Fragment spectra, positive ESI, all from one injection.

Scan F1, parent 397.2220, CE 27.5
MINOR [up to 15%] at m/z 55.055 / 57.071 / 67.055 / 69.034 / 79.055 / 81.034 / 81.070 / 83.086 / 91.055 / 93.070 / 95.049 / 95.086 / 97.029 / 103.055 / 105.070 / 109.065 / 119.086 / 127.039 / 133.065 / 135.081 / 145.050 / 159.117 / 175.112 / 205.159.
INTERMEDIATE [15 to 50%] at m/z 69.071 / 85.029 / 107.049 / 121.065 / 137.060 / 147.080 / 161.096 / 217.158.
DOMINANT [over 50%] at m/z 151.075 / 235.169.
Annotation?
Ion formula C21H33O7+; adduct and structure open.
Fragment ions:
55.055 = C4H7+
57.071 = C4H9+
67.055 = C5H7+
69.034 = C4H5O+
69.071 = C5H9+
79.055 = C6H7+
81.034 = C5H5O+
81.070 = C6H9+
83.086 = C6H11+
85.029 = C4H5O2+
91.055 = C7H7+
93.070 = C7H9+
95.049 = C6H7O+
95.086 = C7H11+
97.029 = C5H5O2+
103.055 = C8H7+
105.070 = C8H9+
107.049 = C7H7O+
109.065 = C7H9O+
119.086 = C9H11+
121.065 = C8H9O+
127.039 = C6H7O3+
133.065 = C9H9O+
135.081 = C9H11O+
137.060 = C8H9O2+
145.050 = C6H9O4+
147.080 = C10H11O+
151.075 = C9H11O2+
159.117 = C12H15+
161.096 = C11H13O+
175.112 = C12H15O+
205.159 = C14H21O+ (C7H12O6 lost)
217.158 = C15H21O+ (C6H12O6 lost)
235.169 = C15H23O2+ (C6H10O5 lost)

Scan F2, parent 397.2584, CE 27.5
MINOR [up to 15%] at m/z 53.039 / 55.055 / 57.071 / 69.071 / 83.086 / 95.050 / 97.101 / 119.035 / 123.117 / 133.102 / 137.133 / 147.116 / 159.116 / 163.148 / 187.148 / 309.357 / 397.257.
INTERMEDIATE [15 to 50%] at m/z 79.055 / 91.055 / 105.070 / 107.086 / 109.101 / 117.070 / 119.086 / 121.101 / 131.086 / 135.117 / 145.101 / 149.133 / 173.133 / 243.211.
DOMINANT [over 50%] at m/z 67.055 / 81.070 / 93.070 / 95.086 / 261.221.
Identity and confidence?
Ion formula C22H37O6+; adduct and structure open.
Fragment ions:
53.039 = C4H5+
55.055 = C4H7+
57.071 = C4H9+
67.055 = C5H7+
69.071 = C5H9+
79.055 = C6H7+
81.070 = C6H9+
83.086 = C6H11+
91.055 = C7H7+
93.070 = C7H9+
95.050 = C6H7O+
95.086 = C7H11+
97.101 = C7H13+
105.070 = C8H9+
107.086 = C8H11+
109.101 = C8H13+
117.070 = C9H9+
119.035 = C4H7O4+
119.086 = C9H11+
121.101 = C9H13+
123.117 = C9H15+
131.086 = C10H11+
133.102 = C10H13+
135.117 = C10H15+
137.133 = C10H17+
145.101 = C11H13+
147.116 = C11H15+
149.133 = C11H17+
163.148 = C12H19+
173.133 = C13H17+
187.148 = C14H19+
243.211 = C18H27+ (C4H10O6 lost)
261.221 = C18H29O+ (C4H8O5 lost)
397.257 = C22H37O6+ precursor

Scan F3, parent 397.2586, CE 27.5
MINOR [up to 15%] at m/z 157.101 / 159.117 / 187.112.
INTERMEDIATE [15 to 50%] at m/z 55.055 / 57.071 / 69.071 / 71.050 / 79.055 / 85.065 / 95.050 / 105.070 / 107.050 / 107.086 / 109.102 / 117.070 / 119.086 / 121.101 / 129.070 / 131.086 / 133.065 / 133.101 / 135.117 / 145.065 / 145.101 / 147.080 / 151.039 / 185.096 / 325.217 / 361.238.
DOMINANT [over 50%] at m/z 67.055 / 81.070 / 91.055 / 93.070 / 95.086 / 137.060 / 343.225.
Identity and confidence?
Ion formula C22H37O6+; adduct and structure open.
Fragment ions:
55.055 = C4H7+
57.071 = C4H9+
67.055 = C5H7+
69.071 = C5H9+
71.050 = C4H7O+
79.055 = C6H7+
81.070 = C6H9+
85.065 = C5H9O+
91.055 = C7H7+
93.070 = C7H9+
95.050 = C6H7O+
95.086 = C7H11+
105.070 = C8H9+
107.050 = C7H7O+
107.086 = C8H11+
109.102 = C8H13+
117.070 = C9H9+
119.086 = C9H11+
121.101 = C9H13+
129.070 = C10H9+
131.086 = C10H11+
133.065 = C9H9O+
133.101 = C10H13+
135.117 = C10H15+
137.060 = C8H9O2+
145.065 = C10H9O+
145.101 = C11H13+
147.080 = C10H11O+
151.039 = C8H7O3+
157.101 = C12H13+
159.117 = C12H15+
185.096 = C13H13O+
187.112 = C13H15O+
325.217 = C22H29O2+ (H8O4 lost)
361.238 = C22H33O4+ (2 H2O lost)

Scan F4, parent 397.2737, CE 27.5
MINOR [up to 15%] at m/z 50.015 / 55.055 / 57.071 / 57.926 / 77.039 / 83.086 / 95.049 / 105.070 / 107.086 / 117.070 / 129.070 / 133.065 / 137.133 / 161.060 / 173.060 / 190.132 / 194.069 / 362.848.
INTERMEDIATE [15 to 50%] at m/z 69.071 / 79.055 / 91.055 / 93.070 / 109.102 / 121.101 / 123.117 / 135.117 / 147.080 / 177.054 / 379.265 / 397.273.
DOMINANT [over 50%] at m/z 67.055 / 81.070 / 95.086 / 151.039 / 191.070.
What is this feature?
Ion formula C26H37O3+; adduct and structure open.
Fragment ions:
55.055 = C4H7+
57.071 = C4H9+
67.055 = C5H7+
69.071 = C5H9+
77.039 = C6H5+
79.055 = C6H7+
81.070 = C6H9+
83.086 = C6H11+
91.055 = C7H7+
93.070 = C7H9+
95.049 = C6H7O+
95.086 = C7H11+
105.070 = C8H9+
107.086 = C8H11+
109.102 = C8H13+
117.070 = C9H9+
121.101 = C9H13+
123.117 = C9H15+
129.070 = C10H9+
133.065 = C9H9O+
135.117 = C10H15+
137.133 = C10H17+
147.080 = C10H11O+
151.039 = C8H7O3+
161.060 = C10H9O2+
173.060 = C11H9O2+
177.054 = C10H9O3+
191.070 = C11H11O3+
379.265 = C26H35O2+ (H2O lost)
397.273 = C26H37O3+ precursor

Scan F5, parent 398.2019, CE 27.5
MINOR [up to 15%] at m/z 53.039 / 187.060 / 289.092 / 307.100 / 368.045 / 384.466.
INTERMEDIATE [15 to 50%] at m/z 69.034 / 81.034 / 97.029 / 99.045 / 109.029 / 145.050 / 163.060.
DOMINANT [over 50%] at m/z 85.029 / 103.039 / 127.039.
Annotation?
C16H32NO10+; most likely C16H28O10 as [M+NH4]+. No structure assigned.
Fragment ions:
53.039 = C4H5+
69.034 = C4H5O+
81.034 = C5H5O+
85.029 = C4H5O2+
97.029 = C5H5O2+
99.045 = C5H7O2+
103.039 = C4H7O3+
109.029 = C6H5O2+
127.039 = C6H7O3+
145.050 = C6H9O4+
163.060 = C6H11O5+
187.060 = C8H11O5+
Ranked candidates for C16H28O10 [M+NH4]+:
CCC(C)OC1OC(COC(=O)CC(C)(O)CC(=O)O)C(O)C(O)C1O (in silico): 9%
CCCCOC1OC(COC(=O)CC(C)(O)CC(=O)O)C(O)C(O)C1O (in silico): 4%
CC(C)COC1OC(COC(=O)CC(C)(O)CC(=O)O)C(O)C(O)C1O (in silico): 3%
not listed: 84%

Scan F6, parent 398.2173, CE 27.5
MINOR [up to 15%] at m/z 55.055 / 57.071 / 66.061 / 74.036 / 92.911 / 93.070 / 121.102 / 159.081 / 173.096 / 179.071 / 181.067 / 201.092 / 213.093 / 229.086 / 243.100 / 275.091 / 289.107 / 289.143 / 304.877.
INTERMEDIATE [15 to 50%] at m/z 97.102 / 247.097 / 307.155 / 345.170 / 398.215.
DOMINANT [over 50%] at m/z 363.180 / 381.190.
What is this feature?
C20H32NO7+; most likely C20H28O7 as [M+NH4]+. No structure assigned.
Fragment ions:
55.055 = C4H7+
57.071 = C4H9+
93.070 = C7H9+
97.102 = C7H13+
121.102 = C9H13+
159.081 = C11H11O+
173.096 = C12H13O+
179.071 = C10H11O3+
201.092 = C13H13O2+ (C7H19NO5 lost)
307.155 = C17H23O5+ (C3H9NO2 lost)
345.170 = C20H25O5+ (2 H2O + NH3 lost)
363.180 = C20H27O6+ (H2O + NH3 lost)
381.190 = C20H29O7+ (NH3 lost)
398.215 = C20H32NO7+ precursor
Ranked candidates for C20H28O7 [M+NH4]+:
CC1COC2C1C13OC4OCCC45C(C(C)(C)C)C(O)C(OC1=O)C35C2O: 7%
CC1COC2C(O)C34C5CC(C(C)(C)C)C36CCOC6OC4(C(=O)O5)C12O: 5%
not listed: 88%

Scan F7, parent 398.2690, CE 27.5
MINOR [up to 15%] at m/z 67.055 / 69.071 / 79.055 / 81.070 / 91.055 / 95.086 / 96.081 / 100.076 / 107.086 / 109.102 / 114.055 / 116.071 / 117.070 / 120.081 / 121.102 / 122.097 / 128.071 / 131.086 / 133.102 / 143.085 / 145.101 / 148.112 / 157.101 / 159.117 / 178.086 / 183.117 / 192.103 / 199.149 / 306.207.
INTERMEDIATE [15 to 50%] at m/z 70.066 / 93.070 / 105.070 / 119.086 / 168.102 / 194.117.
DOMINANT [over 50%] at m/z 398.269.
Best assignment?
Ion formula C25H36NO3+; adduct and structure open.
Fragment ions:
67.055 = C5H7+
69.071 = C5H9+
70.066 = C4H8N+
79.055 = C6H7+
81.070 = C6H9+
91.055 = C7H7+
93.070 = C7H9+
95.086 = C7H11+
96.081 = C6H10N+
100.076 = C5H10NO+
105.070 = C8H9+
107.086 = C8H11+
109.102 = C8H13+
114.055 = C5H8NO2+
116.071 = C5H10NO2+
117.070 = C9H9+
119.086 = C9H11+
120.081 = C8H10N+
121.102 = C9H13+
122.097 = C8H12N+
128.071 = C6H10NO2+
131.086 = C10H11+
133.102 = C10H13+
143.085 = C11H11+
145.101 = C11H13+
148.112 = C10H14N+
157.101 = C12H13+
159.117 = C12H15+
168.102 = C9H14NO2+
178.086 = C10H12NO2+
183.117 = C14H15+
192.103 = C11H14NO2+
194.117 = C11H16NO2+
199.149 = C15H19+ (C10H17NO3 lost)
306.207 = C18H28NO3+ (C7H8 lost)
398.269 = C25H36NO3+ precursor

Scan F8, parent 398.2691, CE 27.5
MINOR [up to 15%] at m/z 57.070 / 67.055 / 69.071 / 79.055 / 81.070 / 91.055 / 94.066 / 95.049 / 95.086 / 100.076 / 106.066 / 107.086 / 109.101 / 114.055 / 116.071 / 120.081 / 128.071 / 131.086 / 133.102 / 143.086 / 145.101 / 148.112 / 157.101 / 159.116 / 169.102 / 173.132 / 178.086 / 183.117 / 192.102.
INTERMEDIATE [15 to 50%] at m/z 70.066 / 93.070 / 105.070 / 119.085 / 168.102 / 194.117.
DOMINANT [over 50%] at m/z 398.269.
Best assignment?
Ion formula C25H36NO3+; adduct and structure open.
Fragment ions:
57.070 = C4H9+
67.055 = C5H7+
69.071 = C5H9+
70.066 = C4H8N+
79.055 = C6H7+
81.070 = C6H9+
91.055 = C7H7+
93.070 = C7H9+
94.066 = C6H8N+
95.049 = C6H7O+
95.086 = C7H11+
100.076 = C5H10NO+
105.070 = C8H9+
106.066 = C7H8N+
107.086 = C8H11+
109.101 = C8H13+
114.055 = C5H8NO2+
116.071 = C5H10NO2+
119.085 = C9H11+
120.081 = C8H10N+
128.071 = C6H10NO2+
131.086 = C10H11+
133.102 = C10H13+
143.086 = C11H11+
145.101 = C11H13+
148.112 = C10H14N+
157.101 = C12H13+
159.116 = C12H15+
168.102 = C9H14NO2+
169.102 = C13H13+
173.132 = C13H17+
178.086 = C10H12NO2+
183.117 = C14H15+
192.102 = C11H14NO2+
194.117 = C11H16NO2+
398.269 = C25H36NO3+ precursor

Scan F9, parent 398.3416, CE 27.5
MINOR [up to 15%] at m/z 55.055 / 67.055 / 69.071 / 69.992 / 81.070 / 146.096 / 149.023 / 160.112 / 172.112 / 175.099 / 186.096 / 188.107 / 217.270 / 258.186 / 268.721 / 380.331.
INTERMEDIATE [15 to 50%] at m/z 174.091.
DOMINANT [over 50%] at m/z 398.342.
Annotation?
Ion formula C27H44NO+; adduct and structure open.
Fragment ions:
55.055 = C4H7+
67.055 = C5H7+
69.071 = C5H9+
81.070 = C6H9+
146.096 = C10H12N+
160.112 = C11H14N+
172.112 = C12H14N+
174.091 = C11H12NO+
175.099 = C11H13NO+•
188.107 = C12H14NO+
258.186 = C17H24NO+ (C10H20 lost)
380.331 = C27H42N+ (H2O lost)
398.342 = C27H44NO+ precursor

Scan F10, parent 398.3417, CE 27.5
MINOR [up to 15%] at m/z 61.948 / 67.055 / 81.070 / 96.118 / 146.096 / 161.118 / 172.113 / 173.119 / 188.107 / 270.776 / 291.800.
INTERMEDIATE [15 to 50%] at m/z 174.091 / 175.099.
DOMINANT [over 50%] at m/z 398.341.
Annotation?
Ion formula C27H44NO+; adduct and structure open.
Fragment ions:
67.055 = C5H7+
81.070 = C6H9+
146.096 = C10H12N+
172.113 = C12H14N+
174.091 = C11H12NO+
175.099 = C11H13NO+•
188.107 = C12H14NO+
398.341 = C27H44NO+ precursor

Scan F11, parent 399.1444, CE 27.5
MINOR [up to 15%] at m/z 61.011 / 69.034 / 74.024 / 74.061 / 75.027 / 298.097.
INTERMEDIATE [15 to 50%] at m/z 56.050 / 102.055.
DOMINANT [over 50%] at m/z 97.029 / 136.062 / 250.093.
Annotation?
S-adenosyl-L-methionine, C15H22N6O5S, [M+H]+, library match (level 2). SMILES [O-]C(=O)C(N)CC[S+](C)CC1OC(n2cnc3c(N)ncnc32)C(O)C1O.
Fragment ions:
56.050 = C3H6N+
61.011 = C2H5S+
69.034 = C4H5O+
74.024 = C2H4NO2+
74.061 = C3H8NO+
75.027 = C3H7S+
97.029 = C5H5O2+
102.055 = C4H8NO2+
136.062 = C5H6N5+ protonated adenine
250.093 = C10H12N5O3+ (*CC1OC(n2cnc3c(N)ncnc32)C(O)C1O)
298.097 = C11H16N5O3S+ (C4H7NO2 lost)

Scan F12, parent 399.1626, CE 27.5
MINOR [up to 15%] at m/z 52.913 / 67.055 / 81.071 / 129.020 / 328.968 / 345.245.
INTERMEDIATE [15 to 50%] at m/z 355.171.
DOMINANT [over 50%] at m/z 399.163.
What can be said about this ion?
No confident match or formula.

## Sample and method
Source given for the study: Ginkgo biloba
MS platform: Q Exactive
Title: Reference metabolome of Ginkgo biloba, several tissues, redundant spectra removed
